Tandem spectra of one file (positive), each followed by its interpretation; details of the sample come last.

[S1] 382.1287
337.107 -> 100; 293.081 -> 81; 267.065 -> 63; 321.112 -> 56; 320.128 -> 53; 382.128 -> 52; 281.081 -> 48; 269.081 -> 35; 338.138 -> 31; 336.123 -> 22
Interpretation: Ion formula C21H20NO6+; adduct and structure open. (p = 0.99). It comes off at 535 s.
Annotated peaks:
  267.065 C16H11O4+
  269.081 C16H13O4+
  281.081 C17H13O4+
  293.081 C18H13O4+ (loss of C3H7NO2)
  320.128 C20H18NO3+ (loss of CH2O3)
  321.112 C20H17O4+ (loss of CH3NO2)
  336.123 C20H18NO4+ (loss of CH2O2)
  337.107 C20H17O5+ (loss of CH3NO)
  338.138 C20H20NO4+ (loss of CO2)
  382.128 precursor

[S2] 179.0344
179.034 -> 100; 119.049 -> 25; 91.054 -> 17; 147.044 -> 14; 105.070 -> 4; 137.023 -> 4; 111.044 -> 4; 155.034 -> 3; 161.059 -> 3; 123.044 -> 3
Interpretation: Ion formula C9H7O4+; adduct and structure open. (p = 0.99). It comes off at 536 s.
Annotated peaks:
  91.054 C7H7+ (loss of C2O4)
  123.044 C7H7O2+ (loss of C2O2)
  137.023 C7H5O3+ (loss of C2H2O)
  179.034 precursor

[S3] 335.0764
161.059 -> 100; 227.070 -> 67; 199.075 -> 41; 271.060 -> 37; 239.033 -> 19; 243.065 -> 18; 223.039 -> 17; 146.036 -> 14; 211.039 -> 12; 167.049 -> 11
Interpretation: Likely formula C16H14O8 ([M+H]+, ion C16H15O8+). (p = 0.92). It comes off at 538 s.
Annotated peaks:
  146.036 C9H6O2+•
  161.059 C10H9O2+
  167.049 C12H7O+
  199.075 C13H11O2+
  211.039 C13H7O3+
  227.070 C14H11O3+
  243.065 C14H11O4+ (loss of C2H4O4)

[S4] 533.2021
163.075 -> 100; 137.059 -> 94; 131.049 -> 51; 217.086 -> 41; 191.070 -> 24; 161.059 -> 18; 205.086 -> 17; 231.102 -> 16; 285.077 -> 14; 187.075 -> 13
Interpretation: Ion formula C27H33O11+; adduct and structure open. (p = 0.95). It comes off at 539 s.
Annotated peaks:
  131.049 C9H7O+
  137.059 C8H9O2+
  161.059 C10H9O2+
  163.075 C10H11O2+
  187.075 C12H11O2+
  191.070 C11H11O3+
  205.086 C12H13O3+
  217.086 C13H13O3+

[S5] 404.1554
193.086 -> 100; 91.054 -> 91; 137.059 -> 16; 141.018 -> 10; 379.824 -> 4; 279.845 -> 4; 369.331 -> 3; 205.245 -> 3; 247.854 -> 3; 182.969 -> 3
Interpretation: Likely formula C17H22O10 ([M+NH4]+, ion C17H26NO10+). Class: Organooxygen compounds. (p = 0.97). It comes off at 545 s.
Structure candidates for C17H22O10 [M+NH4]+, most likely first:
  0.07 O=C(Cc1ccccc1)OCC(CO)OC1OC(C(=O)O)C(O)C(O)C1O (in silico)
  0.04 O=C(Cc1ccccc1)OCC(O)COC1OC(C(=O)O)C(O)C(O)C1O (in silico)
  0.89 other
Annotated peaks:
  91.054 C7H7+
  137.059 C8H9O2+
  141.018 C6H5O4+
  193.086 C11H13O3+

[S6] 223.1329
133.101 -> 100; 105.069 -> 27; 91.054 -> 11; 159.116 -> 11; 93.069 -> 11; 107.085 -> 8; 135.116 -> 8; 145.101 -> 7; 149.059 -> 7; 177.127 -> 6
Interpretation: Ion formula C13H19O3+; adduct and structure open. (p = 1.00). It comes off at 547 s.
Annotated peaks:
  91.054 C7H7+
  93.069 C7H9+
  105.069 C8H9+
  107.085 C8H11+
  133.101 C10H13+ (loss of C3H6O3)
  135.116 C10H15+ (loss of C3H4O3)
  145.101 C11H13+ (loss of C2H6O3)
  149.059 C9H9O2+ (loss of C4H10O)
  159.116 C12H15+ (loss of CH2O2 + H2O)
  177.127 C12H17O+ (loss of CH2O2)

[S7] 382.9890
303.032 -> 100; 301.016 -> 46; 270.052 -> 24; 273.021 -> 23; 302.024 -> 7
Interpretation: Likely formula C15H10O8S2 ([M+H]+, ion C15H11O8S2+). (p = 0.91). It comes off at 547 s.
Annotated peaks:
  270.052 C15H10O5+•
  273.021 C14H9O4S+
  301.016 C15H9O5S+ (loss of H2O3S)
  303.032 C15H11O5S+ (loss of SO3)

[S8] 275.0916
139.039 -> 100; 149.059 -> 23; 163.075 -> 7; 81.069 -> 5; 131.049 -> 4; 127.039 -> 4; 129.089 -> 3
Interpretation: Likely formula C15H14O5 ([M+H]+, ion C15H15O5+). (p = 0.98). It comes off at 549 s.
Structure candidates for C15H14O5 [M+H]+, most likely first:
  0.12 Luteoliflavan, Oc1cc(O)c2c(c1)OC(c1ccc(O)c(O)c1)CC2
  0.12 Afzelechin, Oc1ccc(C2Oc3cc(O)cc(O)c3CC2O)cc1
  0.76 other
Annotated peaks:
  81.069 C6H9+
  131.049 C9H7O+
  139.039 C7H7O3+
  149.059 C9H9O2+
  163.075 C10H11O2+

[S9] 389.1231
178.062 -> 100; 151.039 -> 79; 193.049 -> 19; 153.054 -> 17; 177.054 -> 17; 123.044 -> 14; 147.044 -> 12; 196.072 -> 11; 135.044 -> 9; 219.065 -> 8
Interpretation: Likely formula C20H20O8 ([M+H]+, ion C20H21O8+). (p = 0.85). It comes off at 551 s.
Structure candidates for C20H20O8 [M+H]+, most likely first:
  0.22 COc1cc(C2Oc3cc(C=CC=O)cc(OC)c3OC2CO)cc(O)c1O
  0.78 other
Annotated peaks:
  123.044 C7H7O2+
  135.044 C8H7O2+
  147.044 C9H7O2+
  151.039 C8H7O3+
  153.054 C8H9O3+
  177.054 C10H9O3+
  178.062 C10H10O3+•
  193.049 C10H9O4+
  196.072 C10H12O4+•
  219.065 C12H11O4+

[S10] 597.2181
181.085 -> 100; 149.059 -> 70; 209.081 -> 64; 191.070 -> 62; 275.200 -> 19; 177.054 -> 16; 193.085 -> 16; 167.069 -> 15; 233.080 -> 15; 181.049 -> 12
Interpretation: Ion formula C28H37O14+; adduct and structure open. (p = 1.00). It comes off at 561 s.
Annotated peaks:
  149.059 C9H9O2+
  167.069 C9H11O3+
  177.054 C10H9O3+
  181.049 C9H9O4+
  181.085 C10H13O3+
  191.070 C11H11O3+
  193.085 C11H13O3+
  209.081 C11H13O4+
  233.080 C13H13O4+
  275.200 C18H27O2+

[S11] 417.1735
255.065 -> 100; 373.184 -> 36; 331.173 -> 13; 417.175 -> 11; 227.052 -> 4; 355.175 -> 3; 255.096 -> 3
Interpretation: Unassigned. It comes off at 567 s.

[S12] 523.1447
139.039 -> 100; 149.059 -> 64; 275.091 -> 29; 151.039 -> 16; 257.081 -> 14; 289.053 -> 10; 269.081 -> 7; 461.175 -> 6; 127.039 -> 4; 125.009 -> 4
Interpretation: Likely formula C24H26O13 ([M+H]+, ion C24H27O13+). (p = 0.95). It comes off at 575 s.
Structure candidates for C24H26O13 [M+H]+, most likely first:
  0.13 O=C(O)CC(=O)OCC1OC(Oc2cc(O)c3c(c2)OC(c2ccc(O)cc2)C(O)C3)C(O)C(O)C1O (in silico)
  0.04 O=C(O)CC(=O)OCC1OC(OC2Cc3c(O)cc(O)cc3OC2c2ccc(O)cc2)C(O)C(O)C1O (in silico)
  0.83 other
Annotated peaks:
  127.039 C6H7O3+
  139.039 C7H7O3+
  149.059 C9H9O2+
  151.039 C8H7O3+
  257.081 C15H13O4+
  275.091 C15H15O5+

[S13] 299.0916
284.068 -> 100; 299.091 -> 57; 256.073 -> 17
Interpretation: Ion formula C17H15O5+; adduct and structure open. (p = 1.00). It comes off at 580 s.
Annotated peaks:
  256.073 C15H12O4+•
  284.068 C16H12O5+•
  299.091 precursor

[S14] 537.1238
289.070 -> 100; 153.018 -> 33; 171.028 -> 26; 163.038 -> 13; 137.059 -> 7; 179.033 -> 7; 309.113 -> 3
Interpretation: Likely formula C24H24O14 ([M+H]+, ion C24H25O14+). (p = 0.97). It comes off at 585 s.
Structure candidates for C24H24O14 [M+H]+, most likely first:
  0.45 O=C(O)CC(=O)OCC1OC(Oc2cc(O)c3c(c2)OC(c2ccc(O)c(O)c2)CC3=O)C(O)C(O)C1O
  0.05 O=C(O)CC(=O)OCC1OC(Oc2ccc3c(c2O)OC(c2ccc(O)c(O)c2)CC3=O)C(O)C(O)C1O (in silico)
  0.03 O=C(O)CC(=O)OCC1OC(Oc2ccc(C3CC(=O)c4c(O)cc(O)cc4O3)cc2O)C(O)C(O)C1O (in silico)
  0.47 other
Annotated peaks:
  137.059 C8H9O2+
  153.018 C7H5O4+
  163.038 C9H7O3+
  171.028 C7H7O5+
  179.033 C9H7O4+
  289.070 C15H13O6+

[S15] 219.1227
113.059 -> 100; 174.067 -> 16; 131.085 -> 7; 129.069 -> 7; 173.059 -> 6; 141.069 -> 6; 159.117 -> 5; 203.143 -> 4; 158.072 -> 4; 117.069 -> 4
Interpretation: Likely formula C10H18O5 ([M+H]+, ion C10H19O5+). (p = 0.99). It comes off at 587 s.
Structure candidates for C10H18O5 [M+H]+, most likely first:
  0.09 2-[2-(2-hydroxyethoxy)ethoxy]ethyl 2-methylprop-2-enoate, C=C(C)C(=O)OCCOCCOCCO
  0.05 O=C(OCCOCCOCCO)C1CC1 (in silico)
  0.86 other
Annotated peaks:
  113.059 C6H9O2+
  117.069 C9H9+
  129.069 C10H9+ (loss of H10O5)

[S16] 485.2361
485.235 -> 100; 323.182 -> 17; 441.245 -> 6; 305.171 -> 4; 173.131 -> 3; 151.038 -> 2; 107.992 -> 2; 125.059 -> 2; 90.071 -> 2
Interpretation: Likely formula C22H38O10 ([M+Na]+, ion C22H38NaO10+). (p = 0.96). It comes off at 592 s.
Annotated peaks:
  125.059 C7H9O2+
  151.038 C8H7O3+
  173.131 C13H17+
  305.171 C16H26NaO4+
  323.182 C16H28NaO5+
  441.245 C21H38NaO8+ (loss of CO2)
  485.235 precursor

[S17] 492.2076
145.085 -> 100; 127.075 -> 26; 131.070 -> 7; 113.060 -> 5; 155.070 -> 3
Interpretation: Likely formula C21H30O12 ([M+NH4]+, ion C21H34NO12+). (p = 0.92). It comes off at 595 s.
Annotated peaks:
  113.060 C6H9O2+
  127.075 C7H11O2+
  131.070 C6H11O3+
  145.085 C7H13O3+

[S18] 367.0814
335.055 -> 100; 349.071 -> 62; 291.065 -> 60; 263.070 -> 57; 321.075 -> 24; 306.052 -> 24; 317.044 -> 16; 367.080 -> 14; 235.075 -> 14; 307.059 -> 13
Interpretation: Ion formula C20H15O7+; adduct and structure open. (p = 1.00). It comes off at 596 s.
Annotated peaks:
  235.075 C16H11O2+
  263.070 C17H11O3+
  291.065 C18H11O4+ (loss of C2H4O3)
  306.052 C18H10O5+•
  307.059 C18H11O5+ (loss of C2H4O2)
  321.075 C19H13O5+ (loss of CH2O2)
  335.055 C19H11O6+ (loss of CH4O)
  349.071 C20H13O6+ (loss of H2O)
  367.080 precursor

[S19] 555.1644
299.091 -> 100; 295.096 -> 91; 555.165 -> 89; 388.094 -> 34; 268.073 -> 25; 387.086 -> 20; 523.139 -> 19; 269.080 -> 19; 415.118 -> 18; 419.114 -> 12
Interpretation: No confident match or formula. It comes off at 599 s.

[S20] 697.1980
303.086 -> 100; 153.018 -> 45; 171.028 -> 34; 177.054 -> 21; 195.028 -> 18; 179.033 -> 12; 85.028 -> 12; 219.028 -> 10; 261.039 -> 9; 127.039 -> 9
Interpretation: Ion formula C31H37O18+; adduct and structure open. (p = 0.99). It comes off at 606 s.
Annotated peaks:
  85.028 C4H5O2+
  127.039 C6H7O3+
  153.018 C7H5O4+
  171.028 C7H7O5+
  177.054 C10H9O3+
  179.033 C9H7O4+
  195.028 C9H7O5+
  219.028 C11H7O5+
  261.039 C13H9O6+
  303.086 C16H15O6+

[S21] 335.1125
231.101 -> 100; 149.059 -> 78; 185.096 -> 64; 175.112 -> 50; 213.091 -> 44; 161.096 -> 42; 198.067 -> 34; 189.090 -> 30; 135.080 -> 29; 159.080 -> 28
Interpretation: Likely formula C17H18O7 ([M+H]+, ion C17H19O7+). (p = 0.92). It comes off at 612 s.
Annotated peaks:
  135.080 C9H11O+
  149.059 C9H9O2+
  159.080 C11H11O+
  161.096 C11H13O+
  175.112 C12H15O+
  185.096 C13H13O+
  189.090 C12H13O2+
  198.067 C13H10O2+•
  213.091 C14H13O2+
  231.101 C14H15O3+

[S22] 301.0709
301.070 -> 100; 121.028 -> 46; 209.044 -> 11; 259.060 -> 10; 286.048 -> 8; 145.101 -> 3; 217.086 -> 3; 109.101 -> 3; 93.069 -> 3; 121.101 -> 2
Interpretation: Ion formula C16H13O6+; adduct and structure open. (p = 1.00). It comes off at 619 s.
Annotated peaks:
  121.028 C7H5O2+
  209.044 C10H9O5+ (loss of C6H4O)
  217.086 C13H13O3+ (loss of C3O3)
  259.060 C14H11O5+ (loss of C2H2O)
  301.070 precursor

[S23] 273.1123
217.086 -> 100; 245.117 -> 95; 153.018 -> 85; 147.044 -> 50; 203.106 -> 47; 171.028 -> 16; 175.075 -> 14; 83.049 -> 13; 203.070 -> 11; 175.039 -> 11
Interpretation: Ion formula C16H17O4+; adduct and structure open. (p = 0.99). It comes off at 621 s.
Annotated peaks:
  83.049 C5H7O+
  147.044 C9H7O2+
  153.018 C7H5O4+
  175.039 C10H7O3+ (loss of C6H10O)
  175.075 C11H11O2+ (loss of C5H6O2)
  203.070 C12H11O3+ (loss of C4H6O)
  203.106 C13H15O2+ (loss of C3H2O2)
  217.086 C13H13O3+ (loss of C3H4O)
  245.117 C15H17O3+ (loss of CO)

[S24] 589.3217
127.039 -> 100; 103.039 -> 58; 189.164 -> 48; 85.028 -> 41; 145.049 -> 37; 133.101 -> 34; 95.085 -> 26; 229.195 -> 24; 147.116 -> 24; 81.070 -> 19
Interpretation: Ion formula C29H49O12+; adduct and structure open. (p = 0.97). It comes off at 625 s.
Annotated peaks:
  81.070 C6H9+
  85.028 C4H5O2+
  95.085 C7H11+
  103.039 C4H7O3+
  127.039 C6H7O3+
  133.101 C10H13+
  145.049 C6H9O4+
  147.116 C11H15+
  189.164 C14H21+
  229.195 C17H25+

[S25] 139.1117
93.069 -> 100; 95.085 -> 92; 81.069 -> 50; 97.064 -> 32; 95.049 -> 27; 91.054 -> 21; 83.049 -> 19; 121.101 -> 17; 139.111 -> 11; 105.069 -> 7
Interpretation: Ion formula C9H15O+; adduct and structure open. (p = 1.00). It comes off at 626 s.
Annotated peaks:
  81.069 C6H9+ (loss of C3H6O)
  83.049 C5H7O+ (loss of C4H8)
  91.054 C7H7+ (loss of C2H8O)
  93.069 C7H9+ (loss of C2H6O)
  95.049 C6H7O+ (loss of C3H8)
  95.085 C7H11+ (loss of C2H4O)
  97.064 C6H9O+ (loss of C3H6)
  105.069 C8H9+ (loss of CH6O)
  121.101 C9H13+ (loss of H2O)
  139.111 precursor

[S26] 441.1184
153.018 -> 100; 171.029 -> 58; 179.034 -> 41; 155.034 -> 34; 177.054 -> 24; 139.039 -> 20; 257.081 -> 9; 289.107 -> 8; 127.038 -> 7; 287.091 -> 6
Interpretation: Ion formula C23H21O9+; adduct and structure open. (p = 0.95). It comes off at 628 s.
Annotated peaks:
  127.038 C6H7O3+
  139.039 C7H7O3+
  153.018 C7H5O4+
  155.034 C7H7O4+
  171.029 C7H7O5+
  177.054 C10H9O3+
  179.034 C9H7O4+
  257.081 C15H13O4+
  287.091 C16H15O5+
  289.107 C16H17O5+

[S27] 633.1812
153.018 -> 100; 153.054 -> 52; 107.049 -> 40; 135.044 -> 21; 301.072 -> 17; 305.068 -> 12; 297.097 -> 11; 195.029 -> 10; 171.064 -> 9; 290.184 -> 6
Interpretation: Likely formula C30H32O15 ([M+H]+, ion C30H33O15+). (p = 0.91). It comes off at 635 s.
Annotated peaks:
  107.049 C7H7O+
  135.044 C8H7O2+
  153.018 C7H5O4+
  153.054 C8H9O3+
  171.064 C8H11O4+
  195.029 C9H7O5+
  297.097 C14H17O7+

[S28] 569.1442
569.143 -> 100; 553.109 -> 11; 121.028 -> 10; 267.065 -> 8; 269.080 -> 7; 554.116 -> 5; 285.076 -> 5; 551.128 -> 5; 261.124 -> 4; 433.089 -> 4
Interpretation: Ion formula C32H25O10+; adduct and structure open. (p = 0.98). It comes off at 636 s.
Annotated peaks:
  121.028 C7H5O2+
  267.065 C16H11O4+
  269.080 C16H13O4+
  433.089 C24H17O8+
  553.109 C31H21O10+ (loss of CH4)
  569.143 precursor

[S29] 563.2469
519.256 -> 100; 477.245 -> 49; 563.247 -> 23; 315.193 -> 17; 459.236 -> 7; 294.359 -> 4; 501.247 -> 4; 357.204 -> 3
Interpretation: Likely formula C27H40O11 ([M+Na]+, ion C27H40NaO11+). (p = 0.93). It comes off at 642 s.
Annotated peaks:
  315.193 C18H28NaO3+
  459.236 C26H35O7+
  477.245 C24H38NaO8+ (loss of C3H2O3)
  519.256 C26H40NaO9+ (loss of CO2)
  563.247 precursor

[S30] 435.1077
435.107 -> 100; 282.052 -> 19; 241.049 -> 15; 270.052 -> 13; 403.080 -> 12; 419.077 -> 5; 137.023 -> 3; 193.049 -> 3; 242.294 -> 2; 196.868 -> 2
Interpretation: Formula only (level 4): C24H18O8, [M+H]+. It comes off at 647 s.
Annotated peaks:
  137.023 C7H5O3+
  193.049 C10H9O4+
  241.049 C14H9O4+
  270.052 C15H10O5+•
  282.052 C16H10O5+•
  403.080 C23H15O7+ (loss of CH4O)
  435.107 precursor

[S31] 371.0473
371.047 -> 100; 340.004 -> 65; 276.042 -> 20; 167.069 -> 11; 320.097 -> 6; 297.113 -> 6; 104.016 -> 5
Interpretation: Unknown. It comes off at 653 s.

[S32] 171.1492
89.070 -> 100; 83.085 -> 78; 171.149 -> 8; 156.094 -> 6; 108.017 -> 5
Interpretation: Likely formula C9H18N2O ([M+H]+, ion C9H19N2O+). (p = 0.94). It comes off at 654 s.
Structure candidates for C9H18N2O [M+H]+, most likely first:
  0.33 1-Cyclohexyl-3-ethylurea, CCNC(=O)NC1CCCCC1
  0.03 3-Cyclohexyl-1,1-dimethylurea, CN(C)C(=O)NC1CCCCC1
  0.64 other
Annotated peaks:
  83.085 C6H11+ (loss of C3H8N2O)
  89.070 C3H9N2O+ (loss of C6H10)
  171.149 precursor

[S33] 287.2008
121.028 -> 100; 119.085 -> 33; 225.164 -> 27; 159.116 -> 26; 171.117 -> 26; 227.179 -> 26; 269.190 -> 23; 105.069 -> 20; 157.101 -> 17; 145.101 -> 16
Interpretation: Ion formula C19H27O2+; adduct and structure open. (p = 1.00). It comes off at 665 s.
Annotated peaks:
  105.069 C8H9+
  119.085 C9H11+
  121.028 C7H5O2+
  145.101 C11H13+
  157.101 C12H13+
  159.116 C12H15+
  171.117 C13H15+
  225.164 C17H21+ (loss of C2H6O2)
  227.179 C17H23+ (loss of C2H4O2)
  269.190 C19H25O+ (loss of H2O)

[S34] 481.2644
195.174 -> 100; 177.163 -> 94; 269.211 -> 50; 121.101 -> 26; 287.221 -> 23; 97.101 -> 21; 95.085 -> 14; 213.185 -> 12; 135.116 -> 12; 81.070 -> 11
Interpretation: Likely formula C22H40O11 ([M+H]+, ion C22H41O11+). (p = 0.88). It comes off at 667 s.
Annotated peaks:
  81.070 C6H9+
  95.085 C7H11+
  97.101 C7H13+
  121.101 C9H13+
  135.116 C10H15+
  177.163 C13H21+
  195.174 C13H23O+
  213.185 C13H25O2+
  269.211 C16H29O3+
  287.221 C16H31O4+

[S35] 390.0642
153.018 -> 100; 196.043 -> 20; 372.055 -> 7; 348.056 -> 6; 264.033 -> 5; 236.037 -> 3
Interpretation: No annotation. It comes off at 677 s.

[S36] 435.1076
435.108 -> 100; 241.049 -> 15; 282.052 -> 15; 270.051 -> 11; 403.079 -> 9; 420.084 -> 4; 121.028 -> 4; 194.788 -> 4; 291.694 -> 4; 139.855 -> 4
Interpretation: No annotation. It comes off at 678 s.

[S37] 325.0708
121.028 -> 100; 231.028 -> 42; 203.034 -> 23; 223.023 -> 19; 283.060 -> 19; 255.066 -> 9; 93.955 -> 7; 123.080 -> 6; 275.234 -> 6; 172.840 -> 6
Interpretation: Likely formula C18H12O6 ([M+H]+, ion C18H13O6+). (p = 0.91). It comes off at 683 s.
Annotated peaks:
  121.028 C7H5O2+
  223.023 C10H7O6+
  231.028 C12H7O5+ (loss of C6H6O)

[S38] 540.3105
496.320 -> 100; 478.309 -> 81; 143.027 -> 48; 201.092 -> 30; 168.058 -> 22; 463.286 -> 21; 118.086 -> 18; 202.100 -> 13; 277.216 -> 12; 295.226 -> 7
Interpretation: Unknown. It comes off at 689 s.

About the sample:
Acquired on: Orbitrap Fusion
Run type: pooled QC
Method: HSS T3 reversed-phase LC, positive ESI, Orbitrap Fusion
Data set: Sorghum Root Metabolomics
Repository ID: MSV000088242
